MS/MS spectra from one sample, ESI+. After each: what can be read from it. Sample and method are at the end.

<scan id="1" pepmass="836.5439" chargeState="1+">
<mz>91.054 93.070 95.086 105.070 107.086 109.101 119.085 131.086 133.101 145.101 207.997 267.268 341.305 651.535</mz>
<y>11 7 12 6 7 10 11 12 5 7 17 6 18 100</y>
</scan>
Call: phosphatidylserine; PS 40:6; C46H78NO10P; [M+H]+. Elutes at 6.6 min.
Annotated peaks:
  341.305: C21H41O3+
  267.268: C18H35O+
  145.101: C11H13+
  133.101: C10H13+
  131.086: C10H11+
  119.085: C9H11+
  109.101: C8H13+
  107.086: C8H11+
  105.070: C8H9+
  95.086: C7H11+
  93.070: C7H9+
  91.054: C7H7+

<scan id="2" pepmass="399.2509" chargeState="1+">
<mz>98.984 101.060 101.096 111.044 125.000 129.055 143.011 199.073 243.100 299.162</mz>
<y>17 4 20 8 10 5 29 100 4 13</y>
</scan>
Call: Formula C18H39O7P, ion [M+H]+. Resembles Tri(butoxyethyl)phosphate (O(CCCC)CCOP(=O)(OCCOCCCC)OCCOCCCC) but not peak for peak; possibly an isomer. Elutes at 10.8 min.
Annotated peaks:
  299.162: C12H28O6P+
  243.100: C8H20O6P+
  199.073: C6H16O5P+
  143.011: C2H8O5P+
  125.000: C2H6O4P+

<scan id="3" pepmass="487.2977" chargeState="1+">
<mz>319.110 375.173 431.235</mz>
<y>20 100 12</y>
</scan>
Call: Likely formula C29H43O4P ([M+H]+, ion C29H44O4P+). Class: Organic phosphoric acids and derivatives. Elutes at 11.3 min.
Candidates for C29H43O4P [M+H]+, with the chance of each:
  0.52 CC(C)(C)c1cc2c(c(C(C)(C)C)c1)OP(=O)(O)Oc1c(cc(C(C)(C)C)cc1C(C)(C)C)C2
  0.04 CC(C)(C)c1ccc2c(C(C)(C)C)c1Cc1c(C(C)(C)C)ccc(c1C(C)(C)C)OP(=O)(O)O2
  0.04 COP1(=O)Oc2c(cc(C(C)(C)C)cc2C(C)(C)C)-c2cc(C(C)(C)C)cc(C(C)(C)C)c2O1
  0.04 CC(C)(C)c1cc2c(c(C(C)(C)C)c1)Cc1c(cc(C(C)(C)C)cc1C(C)(C)C)OP(=O)(O)O2
  0.36 something else
Annotated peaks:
  431.235: C25H36O4P+ (C4H8 lost)
  375.173: C21H28O4P+
  319.110: C17H20O4P+

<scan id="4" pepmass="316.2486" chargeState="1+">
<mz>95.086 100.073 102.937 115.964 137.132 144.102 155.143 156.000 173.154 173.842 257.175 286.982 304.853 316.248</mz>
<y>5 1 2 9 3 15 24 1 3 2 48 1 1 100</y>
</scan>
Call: Composition C17H34NO4+; not identified further. Class: Fatty Acyls. Elutes at 6.2 min.
Annotated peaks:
  316.248: C17H34NO4+ precursor
  257.175: C14H25O4+ (C3H9N lost)
  173.154: C10H21O2+
  155.143: C10H19O+
  144.102: C7H14NO2+
  137.132: C10H17+
  95.086: C7H11+

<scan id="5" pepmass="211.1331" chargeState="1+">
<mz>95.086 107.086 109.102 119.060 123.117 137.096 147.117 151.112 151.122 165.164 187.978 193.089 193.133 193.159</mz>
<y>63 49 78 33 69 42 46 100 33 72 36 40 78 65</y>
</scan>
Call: Composition C12H19O3+; not identified further. Elutes at 5.5 min.
Annotated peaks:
  151.112: C10H15O+ (C2H4O2 lost)
  147.117: C11H15+ (CH2O2 + H2O lost)
  137.096: C9H13O+ (C3H6O2 lost)
  123.117: C9H15+ (C3H4O3 lost)
  109.102: C8H13+
  107.086: C8H11+
  95.086: C7H11+

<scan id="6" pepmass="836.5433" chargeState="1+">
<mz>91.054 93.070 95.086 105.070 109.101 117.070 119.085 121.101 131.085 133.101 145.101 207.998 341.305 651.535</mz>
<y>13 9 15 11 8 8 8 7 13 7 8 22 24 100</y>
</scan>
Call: Fragments are those of a phosphatidylserine. Mass fits PS 40:6, C46H78NO10P, as [M+H]+. Elutes at 11.9 min.
Annotated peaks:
  341.305: C21H41O3+
  145.101: C11H13+
  133.101: C10H13+
  131.085: C10H11+
  121.101: C9H13+
  119.085: C9H11+
  117.070: C9H9+
  109.101: C8H13+
  105.070: C8H9+
  95.086: C7H11+
  93.070: C7H9+
  91.054: C7H7+

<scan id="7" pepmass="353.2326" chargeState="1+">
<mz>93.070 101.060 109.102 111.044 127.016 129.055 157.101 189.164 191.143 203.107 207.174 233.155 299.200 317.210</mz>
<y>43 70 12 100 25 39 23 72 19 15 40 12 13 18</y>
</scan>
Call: Tentative composition C20H33O5+. Elutes at 3.9 min.
Annotated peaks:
  299.200: C20H27O2+ (3 H2O lost)
  233.155: C15H21O2+
  207.174: C14H23O+
  191.143: C13H19O+
  189.164: C14H21+
  157.101: C12H13+
  129.055: C6H9O3+
  111.044: C6H7O2+
  109.102: C8H13+
  101.060: C5H9O2+
  93.070: C7H9+

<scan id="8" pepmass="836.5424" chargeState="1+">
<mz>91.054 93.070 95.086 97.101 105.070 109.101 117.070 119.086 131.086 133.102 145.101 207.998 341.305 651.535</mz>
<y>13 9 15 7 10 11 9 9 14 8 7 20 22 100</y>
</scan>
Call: phosphatidylserine; PS 40:6; C46H78NO10P; [M+H]+. Elutes at 10.8 min.
Annotated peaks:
  341.305: C21H41O3+
  145.101: C11H13+
  133.102: C10H13+
  131.086: C10H11+
  119.086: C9H11+
  117.070: C9H9+
  109.101: C8H13+
  105.070: C8H9+
  97.101: C7H13+
  95.086: C7H11+
  93.070: C7H9+
  91.054: C7H7+

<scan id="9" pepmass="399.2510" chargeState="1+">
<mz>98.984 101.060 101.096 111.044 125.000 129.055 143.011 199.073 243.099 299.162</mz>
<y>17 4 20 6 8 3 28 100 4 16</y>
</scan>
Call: C18H39O7P, [M+H]+: Tri(butoxyethyl)phosphate or an isomer (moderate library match). CCCCOCCOP(=O)(OCCOCCCC)OCCOCCCC. (Organic acids and derivatives / Organic phosphoric acids and derivatives). Elutes at 11.7 min.
Annotated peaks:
  299.162: C12H28O6P+
  243.099: C8H20O6P+
  199.073: C6H16O5P+
  143.011: C2H8O5P+
  125.000: C2H6O4P+

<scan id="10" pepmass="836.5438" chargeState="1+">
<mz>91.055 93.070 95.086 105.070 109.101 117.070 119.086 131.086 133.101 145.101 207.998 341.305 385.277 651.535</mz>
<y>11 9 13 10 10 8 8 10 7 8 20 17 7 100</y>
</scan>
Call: Fragments are those of a phosphatidylserine. Mass fits PS 40:6, C46H78NO10P, as [M+H]+. Sum composition; the individual chains are not resolved. Elutes at 9.7 min.
Annotated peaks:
  341.305: C21H41O3+
  145.101: C11H13+
  133.101: C10H13+
  131.086: C10H11+
  119.086: C9H11+
  117.070: C9H9+
  109.101: C8H13+
  105.070: C8H9+
  95.086: C7H11+
  93.070: C7H9+
  91.055: C7H7+

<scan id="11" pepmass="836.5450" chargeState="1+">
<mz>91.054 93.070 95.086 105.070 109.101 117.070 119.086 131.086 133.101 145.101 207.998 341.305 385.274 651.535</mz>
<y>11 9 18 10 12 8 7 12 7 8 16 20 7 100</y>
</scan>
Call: phosphatidylserine; PS 40:6; C46H78NO10P; [M+H]+. Elutes at 7.6 min.
Annotated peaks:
  385.274: C25H37O3+
  341.305: C21H41O3+
  145.101: C11H13+
  133.101: C10H13+
  131.086: C10H11+
  119.086: C9H11+
  117.070: C9H9+
  109.101: C8H13+
  105.070: C8H9+
  95.086: C7H11+
  93.070: C7H9+
  91.054: C7H7+

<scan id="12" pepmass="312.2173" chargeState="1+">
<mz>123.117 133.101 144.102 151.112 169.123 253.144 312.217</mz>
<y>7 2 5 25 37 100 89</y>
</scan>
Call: Composition C17H30NO4+; not identified further. Class: Fatty Acyls. Elutes at 5.1 min.
Annotated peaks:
  312.217: C17H30NO4+ precursor
  253.144: C14H21O4+ (C3H9N lost)
  169.123: C10H17O2+
  151.112: C10H15O+
  144.102: C7H14NO2+
  123.117: C9H15+

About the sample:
Species: Mus musculus
Acquired on: LTQ Orbitrap Velos Pro
Study design: Lipidomics of mouse lung after infection with wild-type or mutant H7N9 influenza virus, compared with mock inoculation. Lungs were collected at 1, 2, 4 and 7 days after infection with about 5 biological replicates per group.
Preparation in this study: Lung homogenized in ammonium bicarbonate; MPLEx chloroform/methanol extraction, lipid (organic) phase analysed by LC-MS/MS on LTQ Orbitrap Velos Pro, positive mode.
Time: 2 days
Material: lung
Method: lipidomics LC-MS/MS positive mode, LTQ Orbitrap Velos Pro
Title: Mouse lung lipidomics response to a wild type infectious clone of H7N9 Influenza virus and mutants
Tags: omics, lipidomics, H7N9
Accession: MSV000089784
